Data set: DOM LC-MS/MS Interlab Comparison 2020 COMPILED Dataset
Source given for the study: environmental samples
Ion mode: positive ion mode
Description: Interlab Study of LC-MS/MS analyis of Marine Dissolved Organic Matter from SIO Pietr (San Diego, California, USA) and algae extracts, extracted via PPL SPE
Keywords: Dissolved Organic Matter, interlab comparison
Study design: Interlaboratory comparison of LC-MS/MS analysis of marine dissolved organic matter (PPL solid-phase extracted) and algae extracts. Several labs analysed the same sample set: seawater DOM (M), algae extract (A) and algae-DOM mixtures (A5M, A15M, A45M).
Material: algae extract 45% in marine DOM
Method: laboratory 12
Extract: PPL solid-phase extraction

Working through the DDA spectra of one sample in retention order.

dict(Spectrum=1, PrecursorMz=212.2019, RtSeconds=625, PrecursorCharge="1+", Mz=[55.0554,57.0711,69.0710,81.0710,83.0866,95.0865,97.0658,97.1022,107.0865,111.0813,121.1020,177.1646,195.1753,212.2017], relInt=[32.9,32.9,79.9,41.3,71.4,55.3,30.9,72.8,34.7,33.0,41.7,50.8,31.8,100.0], label=["C4H7+","C4H9+","C5H9+","C6H9+","C6H11+","C7H11+","C6H9O+","C7H13+","C8H11+","C7H11O+","","C13H21+ loss of H2O + NH3","C13H23O+ loss of NH3","C13H26NO+ (precursor)"])
Assignment: Composition C13H26NO+; not identified further.

dict(Spectrum=2, PrecursorMz=295.2279, RtSeconds=626, PrecursorCharge="1+", Mz=[57.0711,67.0554,69.0710,81.0710,83.0866,93.0709,95.0865,107.0865,109.1021,121.1021,123.0812,133.1019,277.2173,295.2274], relInt=[70.3,53.6,71.5,84.6,55.8,53.3,100.0,68.0,89.6,62.9,74.9,50.5,94.0,82.5], label=["C4H9+","C5H7+","C5H9+","C6H9+","C6H11+","C7H9+","C7H11+","C8H11+","C8H13+","","","","C18H29O2+ loss of H2O","C18H31O3+ (precursor)"])
Assignment: Composition C18H31O3+; not identified further.

dict(Spectrum=3, PrecursorMz=482.3863, RtSeconds=628, PrecursorCharge="1+", Mz=[57.0711,67.0554,81.0710,83.0866,95.0865,97.1022,107.0865,124.1128,125.0968,135.0812,142.1232,153.0916,170.1183,482.3881], relInt=[15.3,11.7,14.2,23.9,14.5,27.0,25.2,11.9,32.2,19.0,12.9,15.0,100.0,29.4], label=["C4H9+","C5H7+","C6H9+","C6H11+","C7H11+","C7H13+","C8H11+","C8H14N+","C8H13O+","","C8H16NO+","C9H13O2+","C9H16NO2+","C28H52NO5+ (precursor)"])
Assignment: Tentative composition C28H52NO5+. Another ion of the same compound would help confirm this.

dict(Spectrum=4, PrecursorMz=277.1811, RtSeconds=629, PrecursorCharge="1+", Mz=[57.0710,69.0710,71.0866,81.0709,89.0607,93.0708,95.0865,107.0863,109.1020,121.1019,123.0812,137.0603,149.0240,277.1811], relInt=[29.7,26.6,28.3,41.4,44.1,35.7,37.1,36.3,32.8,32.6,31.5,100.0,28.7,63.9], label=["C4H9+","C5H9+","C5H11+","C6H9+","","C7H9+","C7H11+","C8H11+","C8H13+","","","C8H9O2+","C8H5O3+","C17H25O3+ (precursor)"])
Assignment: Composition C17H25O3+; not identified further.

dict(Spectrum=5, PrecursorMz=251.1652, RtSeconds=631, PrecursorCharge="1+", Mz=[67.0554,69.0710,81.0710,83.0866,93.0709,95.0865,107.0865,109.1021,121.1020,123.0813,135.1176,149.0968,191.1437,251.1671], relInt=[42.5,48.8,72.0,40.0,44.8,100.0,61.7,81.8,77.8,77.0,45.0,39.2,47.7,98.1], label=["C5H7+","C5H9+","C6H9+","C6H11+","C7H9+","C7H11+","C8H11+","C8H13+","","","C10H15+","C10H13O+","C13H19O+ loss of C2H4O2","C15H23O3+ (precursor)"])
Assignment: C15H23O3+; most likely C15H22O3 as [M+H]+. No structure assigned.

dict(Spectrum=6, PrecursorMz=217.1445, RtSeconds=633, PrecursorCharge="1+", Mz=[55.0554,83.0866,97.1021,103.9975,107.0864,111.0449,125.0968,135.0811,155.0710,157.1020,171.1174,173.0819,175.1127,203.1285], relInt=[28.7,32.3,77.4,18.6,34.9,24.8,100.0,18.0,46.1,16.8,19.4,31.9,22.4,45.5], label=["C4H7+","C6H11+","C7H13+","","C8H11+","C6H7O2+","C8H13O+ loss of C3H8O3","","C8H11O3+ loss of C3H10O","","","C8H13O4+ loss of C3H8","","C10H19O4+ loss of CH2"])
Assignment: C11H21O4+; most likely C11H20O4 as [M+H]+. No structure assigned.

dict(Spectrum=7, PrecursorMz=225.1859, RtSeconds=634, PrecursorCharge="1+", Mz=[57.0711,67.0554,69.0710,81.0710,83.0502,83.0866,95.0865,109.1021,119.0863,123.0812,127.1125,133.1018,161.1331,197.1909], relInt=[47.0,16.1,19.4,35.5,100.0,18.8,46.4,23.6,23.1,22.3,33.2,17.7,38.8,37.4], label=["C4H9+","C5H7+","C5H9+","C6H9+","C5H7O+","C6H11+","C7H11+","C8H13+","C9H11+","","C8H15O+ loss of C6H10O","","C12H17+ loss of C2H8O2","C13H25O+ loss of CO"])
Assignment: Tentative composition C14H25O2+.

dict(Spectrum=8, PrecursorMz=185.1181, RtSeconds=634, PrecursorCharge="1+", Mz=[55.0190,55.0554,67.0554,69.0346,69.0710,79.0553,81.0710,83.0866,93.0709,97.1021,98.1054,107.0864,125.0968,135.0810], relInt=[6.9,65.6,16.0,7.3,15.8,22.0,19.3,53.0,11.5,100.0,5.5,33.0,48.1,7.2], label=["C3H3O+","C4H7+","C5H7+","C4H5O+","C5H9+","C6H7+","C6H9+","C6H11+","C7H9+ loss of C3H8O3","C7H13+ loss of C3H4O3","","C8H11+ loss of C2H6O3","C8H13O+ loss of C2H4O2",""])
Assignment: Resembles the [M+H-H2O]+ spectrum of Azelaic acid (O=C(O)CCCCCCCC(=O)O, m/z 171.1016); the precursor differs by +CH2. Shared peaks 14, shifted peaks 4. Ion formula C10H17O3+. Most simply one more CH2 (methylated form or homolog), position undetermined. The link is tentative.
